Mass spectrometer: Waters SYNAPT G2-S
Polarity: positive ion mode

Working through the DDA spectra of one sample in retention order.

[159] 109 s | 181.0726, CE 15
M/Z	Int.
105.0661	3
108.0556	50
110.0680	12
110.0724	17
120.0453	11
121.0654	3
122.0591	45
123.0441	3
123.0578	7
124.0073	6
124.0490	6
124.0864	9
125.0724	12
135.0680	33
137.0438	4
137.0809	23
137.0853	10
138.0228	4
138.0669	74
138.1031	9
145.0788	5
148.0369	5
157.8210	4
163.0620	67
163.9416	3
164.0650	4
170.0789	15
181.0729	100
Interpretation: Likely formula C7H8N4O2 ([M+H]+, ion C7H9N4O2+). Confidence 0.95.
Structure candidates for C7H8N4O2 [M+H]+, most likely first: Theobromine, Cn1cnc2c1c(=O)[nH]c(=O)n2C (22%); not listed (78%)
Assigned peaks: m/z 108.0556 C5H6N3+ loss of C2H3NO2; m/z 110.0724 C5H8N3+ loss of C2HNO2; m/z 125.0724 C6H9N2O+ loss of CN2O; m/z 135.0680 C6H7N4+ loss of CH2O2; m/z 137.0809 C6H9N4+ loss of CO2; m/z 138.0669 C6H8N3O+ loss of HNCO; m/z 163.0620 C7H7N4O+ loss of H2O; m/z 181.0729 precursor

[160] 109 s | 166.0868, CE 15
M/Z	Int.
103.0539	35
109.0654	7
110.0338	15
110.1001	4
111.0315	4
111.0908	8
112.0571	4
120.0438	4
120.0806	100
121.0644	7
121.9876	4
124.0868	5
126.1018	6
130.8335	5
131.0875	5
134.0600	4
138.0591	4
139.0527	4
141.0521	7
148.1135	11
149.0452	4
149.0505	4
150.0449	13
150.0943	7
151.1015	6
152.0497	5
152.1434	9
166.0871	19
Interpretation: The ion is C9H12NO2+. Confidence 0.99.
Structure candidates for C9H11NO2 [M+H]+, most likely first: Phenylalanine, NC(Cc1ccccc1)C(=O)O (8%); Atrolactamide, CC(O)(C(N)=O)c1ccccc1 (6%); not listed (86%)
Assigned peaks: m/z 103.0539 C8H7+ loss of CH5NO2; m/z 109.0654 C7H9O+ loss of C2H3NO; m/z 120.0438 C7H6NO+ loss of C2H6O; m/z 120.0806 C8H10N+ loss of CH2O2; m/z 121.0644 C8H9O+ loss of CH3NO; m/z 134.0600 C8H8NO+ loss of CH4O; m/z 166.0871 precursor

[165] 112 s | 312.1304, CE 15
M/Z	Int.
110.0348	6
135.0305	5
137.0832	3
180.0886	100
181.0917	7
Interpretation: C12H17N5O5, seen as [M+H]+. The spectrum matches N2,N2-Dimethylguanosine, CN(C)c1nc(=O)c2ncn(C3OC(CO)C(O)C3O)c2[nH]1 (MSI level 2). Isomers are not excluded. (Nucleosides, nucleotides, and analogues / Purine nucleosides).
Assigned peaks: m/z 110.0348 C4H4N3O+; m/z 135.0305 C5H3N4O+ loss of C7H15NO4; m/z 137.0832 C6H9N4+ loss of C6H9NO5; m/z 180.0886 C7H10N5O+ from *n1cnc2c(=O)nc(N(C)C)[nH]c21

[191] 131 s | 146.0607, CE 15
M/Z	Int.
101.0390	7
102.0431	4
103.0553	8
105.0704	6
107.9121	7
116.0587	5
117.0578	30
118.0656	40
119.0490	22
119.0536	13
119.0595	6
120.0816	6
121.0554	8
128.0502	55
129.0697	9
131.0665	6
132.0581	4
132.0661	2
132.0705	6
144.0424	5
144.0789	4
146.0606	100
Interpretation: The ion is C9H8NO+. Confidence 0.99.
Assigned peaks: m/z 101.0390 C8H5+ loss of CH3NO; m/z 103.0553 C8H7+ loss of HNCO; m/z 118.0656 C8H8N+ loss of CO; m/z 119.0490 C8H7O+ loss of HCN; m/z 128.0502 C9H6N+ loss of H2O; m/z 146.0606 precursor

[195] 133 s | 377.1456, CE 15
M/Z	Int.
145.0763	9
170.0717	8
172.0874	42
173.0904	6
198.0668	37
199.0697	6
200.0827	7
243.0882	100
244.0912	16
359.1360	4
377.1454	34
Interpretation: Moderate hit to Riboflavin, Cc1cc2nc3c(O)nc(=O)nc-3n(CC(O)C(O)C(O)CO)c2cc1C; C17H20N4O6 as [M+H]+. The formula is firmer than the structure.
Assigned peaks: m/z 172.0874 C10H10N3+; m/z 198.0668 C11H8N3O+ loss of C6H13NO5; m/z 200.0827 C11H10N3O+ loss of C6H11NO5; m/z 359.1360 C17H19N4O5+ loss of H2O; m/z 377.1454 precursor

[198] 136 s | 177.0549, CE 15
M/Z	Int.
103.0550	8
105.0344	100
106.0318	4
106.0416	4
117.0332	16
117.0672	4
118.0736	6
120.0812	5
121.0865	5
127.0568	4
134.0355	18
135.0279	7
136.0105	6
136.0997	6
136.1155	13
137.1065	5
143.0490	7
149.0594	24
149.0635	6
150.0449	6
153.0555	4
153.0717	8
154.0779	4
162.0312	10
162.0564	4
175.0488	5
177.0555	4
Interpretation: The ion is C10H9O3+. Confidence 0.96.
Assigned peaks: m/z 103.0550 C8H7+ loss of C2H2O3; m/z 105.0344 C7H5O+ loss of C3H4O2; m/z 117.0332 C8H5O+ loss of C2H4O2; m/z 149.0594 C9H9O2+ loss of CO

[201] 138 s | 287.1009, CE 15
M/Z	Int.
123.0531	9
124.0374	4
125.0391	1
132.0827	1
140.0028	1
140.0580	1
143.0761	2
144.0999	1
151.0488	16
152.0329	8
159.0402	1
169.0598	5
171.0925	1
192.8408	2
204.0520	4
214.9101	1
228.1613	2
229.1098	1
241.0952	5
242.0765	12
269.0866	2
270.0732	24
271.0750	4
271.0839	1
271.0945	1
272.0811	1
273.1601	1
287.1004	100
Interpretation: [M+Na]+ of C13H16N2O4: Phenylacetylglutamine, NC(=O)CCC(NC(=O)Cc1ccccc1)C(=O)O. Confidence 0.91.
Structure candidates for C13H16N2O4 [M+Na]+, most likely first: Phenylacetylglutamine, NC(=O)CCC(NC(=O)Cc1ccccc1)C(=O)O (91%); not listed (9%)
Assigned peaks: m/z 123.0531 C4H8N2NaO+ loss of C9H8O3; m/z 124.0374 C4H7NNaO2+ loss of C9H9NO2; m/z 151.0488 C5H8N2NaO2+ loss of C8H8O2; m/z 171.0925 C11H11N2+ loss of C2H5NaO4; m/z 241.0952 C12H14N2NaO2+ loss of CH2O2; m/z 270.0732 C13H13NNaO4+ loss of NH3; m/z 287.1004 precursor

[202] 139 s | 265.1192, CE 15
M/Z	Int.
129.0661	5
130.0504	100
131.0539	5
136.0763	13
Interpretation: [M+H]+ of C13H16N2O4: Phenylacetylglutamine, NC(=O)CCC(NC(=O)Cc1ccccc1)C(=O)O. Likely class: Carboxylic acids and derivatives. Confidence 0.94.
Structure candidates for C13H16N2O4 [M+H]+, most likely first: Phenylacetylglutamine, NC(=O)CCC(NC(=O)Cc1ccccc1)C(=O)O (94%); not listed (6%)
Assigned peaks: m/z 129.0661 C5H9N2O2+ loss of C8H8O2; m/z 130.0504 C5H8NO3+ from *C(CCC(N)=O)C(=O)O; m/z 136.0763 C8H10NO+ from *NC(=O)Cc1ccccc1

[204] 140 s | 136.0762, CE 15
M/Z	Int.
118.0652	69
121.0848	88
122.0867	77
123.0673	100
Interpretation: The ion is C8H10NO+. Confidence 0.95.
Assigned peaks: m/z 118.0652 C8H8N+ loss of H2O

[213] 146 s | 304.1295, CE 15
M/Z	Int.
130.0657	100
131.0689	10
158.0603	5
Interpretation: Likely formula C15H17N3O4 ([M+H]+, ion C15H18N3O4+). Likely class: Carboxylic acids and derivatives. Confidence 0.99.
Structure candidates for C15H17N3O4 [M+H]+, most likely first: indol-3-ylacetylglutamine, NC(=O)CCC(NC(=O)Cc1c[nH]c2ccccc12)C(=O)O (21%); NC(=O)C(CCC(=O)O)NC(=O)Cc1c[nH]c2ccccc12 (in silico) (3%); not listed (76%)
Assigned peaks: m/z 130.0657 C9H8N+ loss of C6H10N2O4; m/z 158.0603 C10H8NO+ loss of C5H10N2O3

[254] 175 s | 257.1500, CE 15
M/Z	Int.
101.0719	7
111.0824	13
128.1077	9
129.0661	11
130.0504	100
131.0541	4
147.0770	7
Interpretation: Likely formula C12H20N2O4 ([M+H]+, ion C12H21N2O4+). Likely class: Carboxylic acids and derivatives. Confidence 0.92.
Structure candidates for C12H20N2O4 [M+H]+, most likely first: C=CCCCCC(=O)NC(CCC(N)=O)C(=O)O (in silico) (8%); N(2)-[(2E)-3-methylhex-2-enoyl]-glutamine, CCCC(C)=CC(=O)NC(CCC(N)=O)C(=O)O (3%); not listed (89%)
Assigned peaks: m/z 101.0719 C4H9N2O+ loss of C8H12O3; m/z 128.1077 C7H14NO+ loss of C5H7NO3; m/z 129.0661 C5H9N2O2+ loss of C7H12O2; m/z 130.0504 C5H8NO3+ loss of C7H13NO; m/z 147.0770 C5H11N2O3+ loss of C7H10O

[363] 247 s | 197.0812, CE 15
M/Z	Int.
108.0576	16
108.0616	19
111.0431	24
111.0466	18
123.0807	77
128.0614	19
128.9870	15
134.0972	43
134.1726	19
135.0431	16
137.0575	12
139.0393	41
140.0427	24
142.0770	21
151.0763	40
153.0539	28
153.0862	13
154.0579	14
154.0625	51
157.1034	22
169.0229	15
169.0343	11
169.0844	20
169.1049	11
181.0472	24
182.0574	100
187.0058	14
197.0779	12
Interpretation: The ion is C10H13O4+. Confidence 0.98.
Structure candidates for C10H12O4 [M+H]+, most likely first: Cantharidin, CC12C(=O)OC(=O)C1(C)C1CCC2O1 (7%); (2,4-dimethoxy-3-methylphenyl) formate, COc1ccc(OC=O)c(OC)c1C (3%); 1-(2,4,6-trihydroxy-3-methylphenyl)propan-2-one, CC(=O)Cc1c(O)cc(O)c(C)c1O (3%); not listed (87%)
Assigned peaks: m/z 111.0431 C6H7O2+ loss of C4H6O2; m/z 123.0807 C8H11O+ loss of C2H2O3; m/z 135.0431 C8H7O2+ loss of C2H6O2; m/z 139.0393 C7H7O3+ loss of C3H6O; m/z 151.0763 C9H11O2+ loss of CH2O2; m/z 153.0539 C8H9O3+ loss of C2H4O
